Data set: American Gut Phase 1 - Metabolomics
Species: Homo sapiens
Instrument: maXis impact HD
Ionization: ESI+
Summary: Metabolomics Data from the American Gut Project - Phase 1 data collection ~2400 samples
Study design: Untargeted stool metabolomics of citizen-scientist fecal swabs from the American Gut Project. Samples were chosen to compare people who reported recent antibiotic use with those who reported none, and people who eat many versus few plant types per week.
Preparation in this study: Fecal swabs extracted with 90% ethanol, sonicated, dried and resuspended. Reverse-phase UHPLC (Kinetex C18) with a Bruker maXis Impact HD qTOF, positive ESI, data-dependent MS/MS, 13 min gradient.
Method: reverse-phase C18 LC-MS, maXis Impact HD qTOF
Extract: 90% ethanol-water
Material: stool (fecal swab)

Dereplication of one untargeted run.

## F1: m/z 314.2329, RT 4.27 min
> 25 %	314.2327 [C17H32NO4+ precursor],85.0284 [C4H5O2+]
5–25 %	255.1597 [C14H23O4+ (loss of C3H9N)],312.2177
≤ 5 %	153.1288,86.0311,157.0539,256.1638,144.1026 [C7H14NO2+ (loss of C10H18O2)],81.0694 [C6H9+]
Best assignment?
acylcarnitine; CAR 10:1; C17H31NO4; [M+H]+.

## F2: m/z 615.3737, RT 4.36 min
> 25 %	385.3095 [C26H41O2+],403.3214 [C26H43O3+],386.3124
5–25 %	404.3259,579.3535 [C32H51O9+ (loss of 2 H2O)],367.2989,421.3287,561.3442 [C32H49O8+ (loss of 3 H2O)],129.0911 [C7H13O2+],580.3568
What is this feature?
Likely formula C32H54O11 ([M+H]+, ion C32H55O11+). Class: Steroids and steroid derivatives.

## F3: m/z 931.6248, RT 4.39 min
> 25 %	412.2848 [C26H38NO3+],466.3158 [C26H44NO6+],430.2955 [C26H40NO4+],931.6245 [C52H87N2O12+ precursor],337.2530 [C24H33O+],413.2891
5–25 %	448.3061 [C26H42NO5+],467.3199,431.2985,319.2433 [C24H31+]
Annotation?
Composition C52H87N2O12+; not identified further. Class: Steroids and steroid derivatives.

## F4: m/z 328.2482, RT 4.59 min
> 25 %	328.2475 [C18H34NO4+ precursor],85.0292 [C4H5O2+]
5–25 %	149.1324 [C11H17+ (loss of C7H17NO4)]
≤ 5 %	270.1799,312.2242,312.1904,269.2196,113.1022,269.1715,193.1008
Annotation?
Composition C18H34NO4+; not identified further.

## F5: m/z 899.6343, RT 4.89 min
> 25 %	414.3007 [C26H40NO3+],432.3106 [C26H42NO4+],450.3219 [C26H44NO5+]
5–25 %	415.3031,339.2693 [C24H35O+],451.3243,433.3144,899.6337 [C52H87N2O10+ precursor],133.0859,321.2596
What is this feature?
Composition C52H87N2O10+; not identified further.

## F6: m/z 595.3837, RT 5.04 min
> 25 %	133.0861,89.0598,383.3309 [C27H43O+],146.0932,102.0676,365.3215 [C27H41+],177.1137,577.3721
5–25 %	384.3323,87.0448 [C4H7O2+]
What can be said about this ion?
Composition C33H55O9+; not identified further. Class: Steroids and steroid derivatives.

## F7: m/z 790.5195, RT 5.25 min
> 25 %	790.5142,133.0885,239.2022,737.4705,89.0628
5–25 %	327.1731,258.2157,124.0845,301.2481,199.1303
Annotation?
No annotation.

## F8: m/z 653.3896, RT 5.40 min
> 25 %	165.0914 [C10H13O2+],459.3459
5–25 %	441.3370 [C29H45O3+],166.0937,460.3508,117.0914 [C6H13O2+]
≤ 5 %	442.3423,289.2547,175.1339,307.2651
What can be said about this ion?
Composition C35H57O11+; not identified further. Class: Prenol lipids.

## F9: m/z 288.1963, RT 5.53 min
> 25 %	288.1962 [C18H26NO2+ precursor]
5–25 %	159.0679 [C10H9NO+•]
≤ 5 %	172.0768 [C11H10NO+ (loss of C7H16O)],186.0911 [C12H12NO+ (loss of C6H14O)],162.0539,160.0721,158.0598 [C10H8NO+ (loss of C8H18O)],270.1855 [C18H24NO+ (loss of H2O)],187.0960,175.0670
Annotation?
Composition C18H26NO2+; not identified further. Class: Quinolines and derivatives.

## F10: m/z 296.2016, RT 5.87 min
> 25 %	296.2004 [C20H26NO+ precursor],172.0752 [C11H10NO+ (loss of C9H16)]
5–25 %	159.0681 [C10H9NO+•],210.0927 [C14H12NO+ (loss of C6H14)],173.0836 [C11H11NO+•],184.0755 [C12H10NO+ (loss of C8H16)],198.0914 [C13H12NO+ (loss of C7H14)]
≤ 5 %	186.0912 [C12H12NO+ (loss of C8H14)],160.0748,183.0686 [C12H9NO+•]
Which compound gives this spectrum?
Composition C20H26NO+; not identified further. Class: Quinolines and derivatives.

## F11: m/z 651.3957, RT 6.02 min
> 25 %	171.1383 [C10H19O2+],153.1276 [C10H17O+],293.1233 [C12H21O8+],359.2799 [C20H39O5+],189.1484 [C10H21O3+]
5–25 %	135.1180 [C10H15+],147.0664 [C6H11O4+],129.0560,341.2697 [C20H37O4+],360.2844
Best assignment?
Likely formula C32H58O13 ([M+H]+, ion C32H59O13+). Class: Fatty Acyls.
Possible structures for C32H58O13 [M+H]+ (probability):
Rha-Rha-C10-C10, CCCCCCCC(CC(=O)O)OC(=O)CC(CCCCCCC)OC1OC(C)C(O)C(O)C1OC1OC(C)C(O)C(O)C1O, p=0.49
CCCCCCCC(CC(=O)O)OC(=O)CC(CCCCCCC)OC1OC(C)C(O)C(OC2OC(C)C(O)C(O)C2O)C1O, p=0.08
not listed, p=0.43

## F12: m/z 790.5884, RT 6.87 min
> 25 %	790.5884 [C39H84NO14+ precursor],133.0864
5–25 %	787.4804,89.0600 [C4H9O2+],788.4828,103.0376,773.5617 [C39H81O14+ (loss of NH3)],787.5380,177.1119 [C8H17O4+],788.5461
Annotation?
Likely formula C39H80O14 ([M+NH4]+, ion C39H84NO14+). Class: Organooxygen compounds.
Possible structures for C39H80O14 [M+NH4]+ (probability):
CCCCCCCCCCCCCOCCOCCOCCOCCOCCOCCOCCOCCOCCOCCOCCOCCOCCO, p=0.35
not listed, p=0.65

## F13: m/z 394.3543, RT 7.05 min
> 25 %	377.3269 [C21H45O5+ (loss of NH3)],195.1238 [C8H19O5+ (loss of C13H29N)]
5–25 %	89.0596,378.3276,177.1123,133.0867,147.1129
≤ 5 %	107.0723,125.1358,195.0972
What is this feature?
Likely formula C21H44O5 ([M+NH4]+, ion C21H48NO5+). Class: Organooxygen compounds.
Possible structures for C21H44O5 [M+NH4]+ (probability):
2-[2-[2-(2-tridecoxyethoxy)ethoxy]ethoxy]ethanol, CCCCCCCCCCCCCOCCOCCOCCOCCO, p=0.24
2-[2-[2-[2-(11-methyldodecoxy)ethoxy]ethoxy]ethoxy]ethanol, CC(C)CCCCCCCCCCOCCOCCOCCOCCO, p=0.10
CCCCCCCCCC(C)CCOCCOCCOCCOCCO (in silico), p=0.03
not listed, p=0.63

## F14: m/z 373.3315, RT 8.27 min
> 25 %	311.2957 [C20H39O2+ (loss of C2H6O2)]
5–25 %	312.2951,312.3169,109.1011 [C8H13+],371.3076,352.3578,311.2513,356.0691,275.2436,217.0730
Which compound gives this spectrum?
Likely formula C22H44O4 ([M+H]+, ion C22H45O4+).
Possible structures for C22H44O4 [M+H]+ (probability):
2-(2-hydroxyethoxy)ethyl octadecanoate, CCCCCCCCCCCCCCCCCC(=O)OCCOCCO, p=0.38
2-(2-hydroxyethoxy)ethyl 16-methylheptadecanoate, CC(C)CCCCCCCCCCCCCCC(=O)OCCOCCO, p=0.08
2-(2-hydroxyethoxy)ethyl 2-octyldecanoate, CCCCCCCCC(CCCCCCCC)C(=O)OCCOCCO, p=0.04
not listed, p=0.50

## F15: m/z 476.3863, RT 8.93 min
> 25 %	98.9842 [H4O4P+],476.3867 [C26H55NO4P+ precursor]
5–25 %	435.3618 [C24H52O4P+ (loss of C2H3N)],267.1718 [C12H28O4P+],116.9946,436.3656
≤ 5 %	137.0598,211.0968,210.0917,136.0522
Annotation?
Composition C26H55NO4P+; not identified further.
